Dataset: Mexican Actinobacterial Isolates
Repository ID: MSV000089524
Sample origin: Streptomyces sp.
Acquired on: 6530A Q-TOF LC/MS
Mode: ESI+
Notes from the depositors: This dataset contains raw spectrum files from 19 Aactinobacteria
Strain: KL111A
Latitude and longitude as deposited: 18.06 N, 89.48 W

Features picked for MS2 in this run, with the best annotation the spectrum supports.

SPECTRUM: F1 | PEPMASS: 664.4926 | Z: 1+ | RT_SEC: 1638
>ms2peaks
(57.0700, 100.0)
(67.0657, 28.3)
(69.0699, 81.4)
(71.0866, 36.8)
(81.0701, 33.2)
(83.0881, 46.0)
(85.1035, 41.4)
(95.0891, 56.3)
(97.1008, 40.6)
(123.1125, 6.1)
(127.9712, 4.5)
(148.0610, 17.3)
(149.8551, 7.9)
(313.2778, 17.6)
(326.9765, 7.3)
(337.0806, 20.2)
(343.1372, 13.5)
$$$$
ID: [M+H]+ of PE 30:0, C35H70NO8P.
Annotated peaks: m/z 148.0610 C5H10NO4+ | m/z 97.1008 C7H13+ | m/z 81.0701 C6H9+ | m/z 71.0866 C5H11+ | m/z 69.0699 C5H9+ | m/z 57.0700 C4H9+

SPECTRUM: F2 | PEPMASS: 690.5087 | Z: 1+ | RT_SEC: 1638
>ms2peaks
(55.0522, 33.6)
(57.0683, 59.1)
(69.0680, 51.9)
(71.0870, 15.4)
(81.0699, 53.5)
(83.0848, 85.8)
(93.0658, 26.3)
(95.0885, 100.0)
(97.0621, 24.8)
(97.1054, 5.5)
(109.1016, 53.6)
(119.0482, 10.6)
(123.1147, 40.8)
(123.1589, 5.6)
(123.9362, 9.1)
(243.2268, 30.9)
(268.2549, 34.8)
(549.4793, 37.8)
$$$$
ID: Level 3: PE 32:1 | C37H72NO8P | [M+H]+.
Annotated peaks: m/z 123.1147 C9H15+ | m/z 119.0482 C8H7O+ | m/z 109.1016 C8H13+ | m/z 83.0848 C6H11+ | m/z 81.0699 C6H9+ | m/z 71.0870 C5H11+ | m/z 69.0680 C5H9+ | m/z 57.0683 C4H9+ | m/z 55.0522 C4H7+

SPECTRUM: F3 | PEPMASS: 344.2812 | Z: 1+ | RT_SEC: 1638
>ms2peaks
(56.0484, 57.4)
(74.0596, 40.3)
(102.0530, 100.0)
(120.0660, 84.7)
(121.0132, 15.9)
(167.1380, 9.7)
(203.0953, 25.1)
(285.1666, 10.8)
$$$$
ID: Ion formula C19H38NO4+; adduct and structure open. Likely class: Carboxylic acids and derivatives.
Annotated peaks: m/z 120.0660 C4H10NO3+ | m/z 102.0530 C4H8NO2+ | m/z 74.0596 C3H8NO+ | m/z 56.0484 C3H6N+

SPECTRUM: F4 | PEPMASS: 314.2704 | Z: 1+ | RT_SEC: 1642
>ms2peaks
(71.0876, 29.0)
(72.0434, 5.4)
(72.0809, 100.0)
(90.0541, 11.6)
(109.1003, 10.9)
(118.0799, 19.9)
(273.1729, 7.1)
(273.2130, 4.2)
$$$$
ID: Likely formula C18H35NO3 ([M+H]+, ion C18H36NO3+). Likely class: Carboxylic acids and derivatives.
Annotated peaks: m/z 109.1003 C8H13+ | m/z 90.0541 C3H8NO2+ | m/z 72.0809 C4H10N+ | m/z 72.0434 C3H6NO+
Candidates for C18H35NO3 [M+H]+, with the chance of each: 0.12 3-methyl-2-(tridecanoylamino)butanoic acid, CCCCCCCCCCCCC(=O)NC(C(=O)O)C(C)C (in silico) | 0.05 methyl (2S)-2-(dodecanoylamino)-3-methylbutanoate, CCCCCCCCCCCC(=O)NC(C(=O)OC)C(C)C | 0.83 none of these

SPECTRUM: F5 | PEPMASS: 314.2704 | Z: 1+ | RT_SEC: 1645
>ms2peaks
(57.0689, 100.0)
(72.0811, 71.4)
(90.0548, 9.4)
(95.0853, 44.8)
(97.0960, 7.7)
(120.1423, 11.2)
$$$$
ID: Likely formula C18H35NO3 ([M+H]+, ion C18H36NO3+). Likely class: Carboxylic acids and derivatives.
Annotated peaks: m/z 95.0853 C7H11+ | m/z 90.0548 C3H8NO2+ | m/z 72.0811 C4H10N+ | m/z 57.0689 C4H9+
Candidates for C18H35NO3 [M+H]+, with the chance of each: 0.14 3-methyl-2-(tridecanoylamino)butanoic acid, CCCCCCCCCCCCC(=O)NC(C(=O)O)C(C)C (in silico) | 0.04 2-(pentadecanoylamino)propanoic acid, CCCCCCCCCCCCCCC(=O)NC(C)C(=O)O | 0.82 none of these

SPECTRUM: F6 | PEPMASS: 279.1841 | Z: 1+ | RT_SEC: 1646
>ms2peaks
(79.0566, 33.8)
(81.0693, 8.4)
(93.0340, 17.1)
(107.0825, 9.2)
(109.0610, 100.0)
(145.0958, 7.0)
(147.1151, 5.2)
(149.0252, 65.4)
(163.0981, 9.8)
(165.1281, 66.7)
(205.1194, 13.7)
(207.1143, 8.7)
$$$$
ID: Unknown.

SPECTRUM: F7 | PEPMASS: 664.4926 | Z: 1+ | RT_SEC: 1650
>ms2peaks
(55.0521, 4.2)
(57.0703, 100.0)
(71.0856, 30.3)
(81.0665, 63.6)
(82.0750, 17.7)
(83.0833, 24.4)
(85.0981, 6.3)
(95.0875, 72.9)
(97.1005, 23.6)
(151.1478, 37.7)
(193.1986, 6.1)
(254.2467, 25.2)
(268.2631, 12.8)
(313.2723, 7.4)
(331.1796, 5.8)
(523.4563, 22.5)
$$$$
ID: Ion formula C35H71NO8P+; adduct and structure open. Likely class: Glycerophospholipids.
Annotated peaks: m/z 313.2723 C19H37O3+ | m/z 268.2631 C17H34NO+ | m/z 254.2467 C16H32NO+ | m/z 151.1478 C11H19+ | m/z 97.1005 C7H13+ | m/z 71.0856 C5H11+ | m/z 57.0703 C4H9+

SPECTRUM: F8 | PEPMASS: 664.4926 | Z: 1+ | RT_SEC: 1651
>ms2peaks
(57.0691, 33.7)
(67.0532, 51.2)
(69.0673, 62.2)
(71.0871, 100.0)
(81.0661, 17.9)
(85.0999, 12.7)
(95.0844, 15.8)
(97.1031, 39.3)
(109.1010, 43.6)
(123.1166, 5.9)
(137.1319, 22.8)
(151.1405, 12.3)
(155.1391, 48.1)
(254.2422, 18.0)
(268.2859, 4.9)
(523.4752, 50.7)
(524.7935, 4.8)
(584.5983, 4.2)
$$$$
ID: [M+H]+ of PE 30:0, C35H70NO8P (rule-based lipid annotation). Only the total of carbons and double bonds is known.
Annotated peaks: m/z 523.4752 C33H63O4+ | m/z 137.1319 C10H17+ | m/z 123.1166 C9H15+ | m/z 109.1010 C8H13+ | m/z 95.0844 C7H11+ | m/z 85.0999 C6H13+ | m/z 71.0871 C5H11+ | m/z 67.0532 C5H7+ | m/z 57.0691 C4H9+

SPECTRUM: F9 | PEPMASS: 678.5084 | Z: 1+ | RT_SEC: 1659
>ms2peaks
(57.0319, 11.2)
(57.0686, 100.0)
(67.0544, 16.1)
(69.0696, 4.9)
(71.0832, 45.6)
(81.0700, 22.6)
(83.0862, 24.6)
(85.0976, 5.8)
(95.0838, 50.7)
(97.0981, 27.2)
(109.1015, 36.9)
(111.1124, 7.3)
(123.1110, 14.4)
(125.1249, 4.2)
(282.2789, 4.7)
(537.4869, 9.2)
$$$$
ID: Ion formula C36H73NO8P+; adduct and structure open. Likely class: Glycerophospholipids.
Annotated peaks: m/z 537.4869 C34H65O4+ | m/z 282.2789 C18H36NO+ | m/z 109.1015 C8H13+ | m/z 95.0838 C7H11+ | m/z 83.0862 C6H11+ | m/z 81.0700 C6H9+ | m/z 69.0696 C5H9+ | m/z 67.0544 C5H7+ | m/z 57.0686 C4H9+ | m/z 57.0319 C3H5O+

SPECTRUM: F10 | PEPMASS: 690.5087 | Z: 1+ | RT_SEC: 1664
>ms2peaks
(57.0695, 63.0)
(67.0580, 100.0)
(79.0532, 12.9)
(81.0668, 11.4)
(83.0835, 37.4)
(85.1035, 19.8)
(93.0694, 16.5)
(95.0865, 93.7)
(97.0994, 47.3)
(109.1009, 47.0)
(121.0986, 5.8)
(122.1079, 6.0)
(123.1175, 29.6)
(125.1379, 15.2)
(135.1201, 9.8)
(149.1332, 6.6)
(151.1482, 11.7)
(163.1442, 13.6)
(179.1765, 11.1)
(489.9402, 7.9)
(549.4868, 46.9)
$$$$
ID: Level 3: PE 32:1 | C37H72NO8P | [M+H]+.
Annotated peaks: m/z 549.4868 C35H65O4+ | m/z 151.1482 C11H19+ | m/z 149.1332 C11H17+ | m/z 123.1175 C9H15+ | m/z 109.1009 C8H13+ | m/z 97.0994 C7H13+ | m/z 95.0865 C7H11+ | m/z 93.0694 C7H9+ | m/z 83.0835 C6H11+ | m/z 79.0532 C6H7+ | m/z 57.0695 C4H9+

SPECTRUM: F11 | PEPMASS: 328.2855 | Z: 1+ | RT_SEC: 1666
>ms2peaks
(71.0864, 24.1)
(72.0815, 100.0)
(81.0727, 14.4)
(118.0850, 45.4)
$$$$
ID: Likely formula C19H37NO3 ([M+H]+, ion C19H38NO3+). Likely class: Carboxylic acids and derivatives.
Annotated peaks: m/z 118.0850 C5H12NO2+ | m/z 72.0815 C4H10N+ | m/z 71.0864 C5H11+

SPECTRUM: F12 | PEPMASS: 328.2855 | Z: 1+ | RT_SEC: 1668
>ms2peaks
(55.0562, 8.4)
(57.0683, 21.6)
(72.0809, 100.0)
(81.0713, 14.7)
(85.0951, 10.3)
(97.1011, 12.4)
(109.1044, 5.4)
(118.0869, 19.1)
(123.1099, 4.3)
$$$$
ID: Likely formula C19H37NO3 ([M+H]+, ion C19H38NO3+). Likely class: Carboxylic acids and derivatives.
Annotated peaks: m/z 118.0869 C5H12NO2+ | m/z 97.1011 C7H13+ | m/z 81.0713 C6H9+ | m/z 72.0809 C4H10N+ | m/z 57.0683 C4H9+
